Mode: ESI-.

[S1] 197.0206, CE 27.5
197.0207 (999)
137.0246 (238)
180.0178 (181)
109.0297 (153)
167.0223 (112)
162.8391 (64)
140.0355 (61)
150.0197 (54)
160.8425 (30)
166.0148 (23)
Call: 4,6-dinitro-o-cresol, C7H6N2O5, [M-H]-, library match (level 2). SMILES Cc1cc([N+](=O)[O-])cc([N+](=O)[O-])c1O.
Peaks:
  197.0207 precursor
  180.0178 C7H4N2O4-•
  109.0297 C6H5O2- loss of CN2O3

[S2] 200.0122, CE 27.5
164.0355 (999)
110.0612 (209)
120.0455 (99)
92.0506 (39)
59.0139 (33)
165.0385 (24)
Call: Composition C8H7ClNO3-; not identified further.
Peaks:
  164.0355 C8H6NO3- loss of HCl
  120.0455 C7H6NO- loss of CHClO2
Structure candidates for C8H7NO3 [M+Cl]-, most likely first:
  21% 5-Pyridoxolactone, Cc1ncc2c(c1O)COC2=O
  79% none of these

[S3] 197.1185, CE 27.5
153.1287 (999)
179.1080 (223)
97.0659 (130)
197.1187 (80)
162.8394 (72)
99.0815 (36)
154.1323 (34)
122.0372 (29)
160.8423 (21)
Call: Composition C11H17O3-; not identified further.
Peaks:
  197.1187 precursor
  179.1080 C11H15O2- loss of H2O
  153.1287 C10H17O- loss of CO2
  97.0659 C6H9O-

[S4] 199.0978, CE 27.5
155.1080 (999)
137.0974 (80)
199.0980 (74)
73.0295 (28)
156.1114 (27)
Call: Likely formula C10H16O4 ([M-H]-, ion C10H15O4-).
Peaks:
  199.0980 precursor
  155.1080 C9H15O2- loss of CO2
  137.0974 C9H13O- loss of CH2O3
Structure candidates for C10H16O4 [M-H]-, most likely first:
  11% 2,7-dimethyloct-4-enedioic acid, CC(CC=CCC(C)C(=O)O)C(=O)O
  7% 2,6R-Dimethyl-2E-octen-1,8-dioic acid, CC(=CCCC(C)CC(=O)O)C(=O)O
  82% none of these

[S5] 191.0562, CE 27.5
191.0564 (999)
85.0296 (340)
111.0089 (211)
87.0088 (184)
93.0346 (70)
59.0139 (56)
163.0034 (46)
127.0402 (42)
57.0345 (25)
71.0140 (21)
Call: [M-H]- of C7H12O6. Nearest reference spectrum Quinic acid, O=C(O)C1(O)CC(O)C(O)C(O)C1; the fit is partial, so an isomer is as likely. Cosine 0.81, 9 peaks.
Peaks:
  191.0564 precursor
  127.0402 C6H7O3- loss of CH2O2 + H2O
  93.0346 C6H5O- loss of CH6O5
  87.0088 C3H3O3-
  85.0296 C4H5O2-
  71.0140 C3H3O2-
  59.0139 C2H3O2-

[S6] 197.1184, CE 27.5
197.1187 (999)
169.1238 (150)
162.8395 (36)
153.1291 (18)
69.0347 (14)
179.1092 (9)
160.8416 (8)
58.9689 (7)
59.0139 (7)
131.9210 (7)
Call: Composition C11H17O3-; not identified further.
Peaks:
  197.1187 precursor
  169.1238 C10H17O2- loss of CO
  153.1291 C10H17O- loss of CO2
  69.0347 C4H5O-
  59.0139 C2H3O2-

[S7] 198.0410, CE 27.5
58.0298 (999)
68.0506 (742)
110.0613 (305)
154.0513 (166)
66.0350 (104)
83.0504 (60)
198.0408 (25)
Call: Likely formula C8H9NO5 ([M-H]-, ion C8H8NO5-).
Peaks:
  198.0408 precursor
  154.0513 C7H8NO3- loss of CO2
  110.0613 C6H8NO- loss of C2O4
  83.0504 C5H7O-
  68.0506 C4H6N-
  66.0350 C4H4N-
  58.0298 C2H4NO-
Structure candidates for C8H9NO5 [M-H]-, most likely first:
  14% 2,4-dioxo-3-oxa-9-azabicyclo[3.3.1]nonane-9-carboxylic acid, O=C1OC(=O)C2CCCC1N2C(=O)O
  86% none of these

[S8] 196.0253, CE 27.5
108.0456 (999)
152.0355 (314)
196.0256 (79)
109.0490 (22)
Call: Likely formula C8H7NO5 ([M-H]-, ion C8H6NO5-).
Peaks:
  196.0256 precursor
  152.0355 C7H6NO3- loss of CO2
  108.0456 C6H6NO- loss of C2O4
Structure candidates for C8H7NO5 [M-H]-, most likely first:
  22% Ichiba acid, Cc1ncc(C(=O)O)c(C(=O)O)c1O
  78% none of these

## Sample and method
Study organism: Prunus persica
Acquired on: Q Exactive
Study: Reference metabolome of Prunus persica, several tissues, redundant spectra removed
